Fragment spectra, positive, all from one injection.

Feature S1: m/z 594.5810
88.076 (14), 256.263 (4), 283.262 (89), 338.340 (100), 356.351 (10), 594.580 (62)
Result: Ion formula C38H76NO3+; adduct and structure open. Estimated probability 0.98. tR 4782 s.
Peak assignments: 594.580 precursor; 356.351 C22H46NO2+; 338.340 C22H44NO+; 283.262 C18H35O2+; 256.263 C16H34NO+; 88.076 C4H10NO+

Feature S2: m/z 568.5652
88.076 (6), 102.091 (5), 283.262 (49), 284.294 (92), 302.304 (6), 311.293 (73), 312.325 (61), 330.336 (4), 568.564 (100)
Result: Ion formula C36H74NO3+; adduct and structure open. Estimated probability 0.99. tR 4773 s.
Peak assignments: 568.564 precursor; 330.336 C20H44NO2+; 312.325 C20H42NO+; 311.293 C20H39O2+; 302.304 C18H40NO2+; 284.294 C18H38NO+; 283.262 C18H35O2+

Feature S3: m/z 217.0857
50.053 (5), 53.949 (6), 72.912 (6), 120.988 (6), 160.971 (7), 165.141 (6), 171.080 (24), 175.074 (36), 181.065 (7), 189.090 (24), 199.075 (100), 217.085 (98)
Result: Ion C13H13O3+, likely [M+H]+ of C13H12O3; structure open. Estimated probability 0.86. tR 5326 s.
Peak assignments: 217.085 precursor; 199.075 C13H11O2+ (H2O lost); 189.090 C12H13O2+ (CO lost); 181.065 C13H9O+ (2 H2O lost); 175.074 C11H11O2+ (C2H2O lost); 171.080 C12H11O+ (CH2O2 lost)
Possible structures for C13H12O3 [M+H]+ (probability): Nepodin, CC(=O)c1c(C)cc2cccc(O)c2c1O, p=24%; Euparin, C=C(C)c1cc2cc(C(C)=O)c(O)cc2o1, p=8%; none of these, p=68%

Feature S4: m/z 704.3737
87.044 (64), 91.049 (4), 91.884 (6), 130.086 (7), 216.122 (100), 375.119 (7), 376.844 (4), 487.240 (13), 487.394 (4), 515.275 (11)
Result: No annotation. tR 4877 s.

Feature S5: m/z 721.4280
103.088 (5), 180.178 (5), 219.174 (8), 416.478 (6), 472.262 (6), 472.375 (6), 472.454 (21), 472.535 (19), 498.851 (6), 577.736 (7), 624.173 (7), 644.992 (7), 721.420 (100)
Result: Unassigned. tR 4807 s.

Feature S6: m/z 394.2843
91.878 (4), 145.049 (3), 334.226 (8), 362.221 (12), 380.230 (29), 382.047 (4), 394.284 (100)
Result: Unknown. tR 4773 s.

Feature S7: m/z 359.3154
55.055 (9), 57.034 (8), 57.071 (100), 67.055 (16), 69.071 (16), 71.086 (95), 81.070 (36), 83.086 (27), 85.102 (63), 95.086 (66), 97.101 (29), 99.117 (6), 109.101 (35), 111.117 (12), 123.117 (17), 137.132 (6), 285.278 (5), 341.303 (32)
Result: C21H42O4, seen as [M+H]+: MG 18:0. tR 4842 s.
Peak assignments: 341.303 C21H41O3+ (H2O lost); 285.278 C18H37O2+ (C3H6O2 lost); 137.132 C10H17+; 123.117 C9H15+; 111.117 C8H15+; 109.101 C8H13+; 99.117 C7H15+; 97.101 C7H13+; 95.086 C7H11+; 85.102 C6H13+; 83.086 C6H11+; 81.070 C6H9+; 71.086 C5H11+; 69.071 C5H9+; 67.055 C5H7+; 57.071 C4H9+; 57.034 C3H5O+; 55.055 C4H7+

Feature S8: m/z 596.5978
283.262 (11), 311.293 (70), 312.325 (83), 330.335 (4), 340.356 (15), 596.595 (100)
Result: Ion formula C38H78NO3+; adduct and structure open. Class: Fatty Acyls. Estimated probability 1.00. tR 4827 s.
Peak assignments: 596.595 precursor; 340.356 C22H46NO+; 330.335 C20H44NO2+; 312.325 C20H42NO+; 311.293 C20H39O2+; 283.262 C18H35O2+

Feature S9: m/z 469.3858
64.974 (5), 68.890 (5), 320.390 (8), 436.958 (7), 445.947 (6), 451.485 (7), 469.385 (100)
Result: Not annotated. tR 4954 s.

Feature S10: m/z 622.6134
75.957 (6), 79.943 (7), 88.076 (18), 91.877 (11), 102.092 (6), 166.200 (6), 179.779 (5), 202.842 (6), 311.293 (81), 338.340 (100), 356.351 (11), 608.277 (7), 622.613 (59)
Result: Ion formula C40H80NO3+; adduct and structure open. Estimated probability 1.00. tR 4838 s.
Peak assignments: 622.613 precursor; 356.351 C22H46NO2+; 338.340 C22H44NO+; 311.293 C20H39O2+; 102.092 C5H12NO+; 88.076 C4H10NO+

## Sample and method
Source: Streptomyces coelicolor
Instrument: Diones UltiMate 3000
Preparation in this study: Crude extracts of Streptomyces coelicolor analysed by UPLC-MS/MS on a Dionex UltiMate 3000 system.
Data set: Streptomyces data August 2019
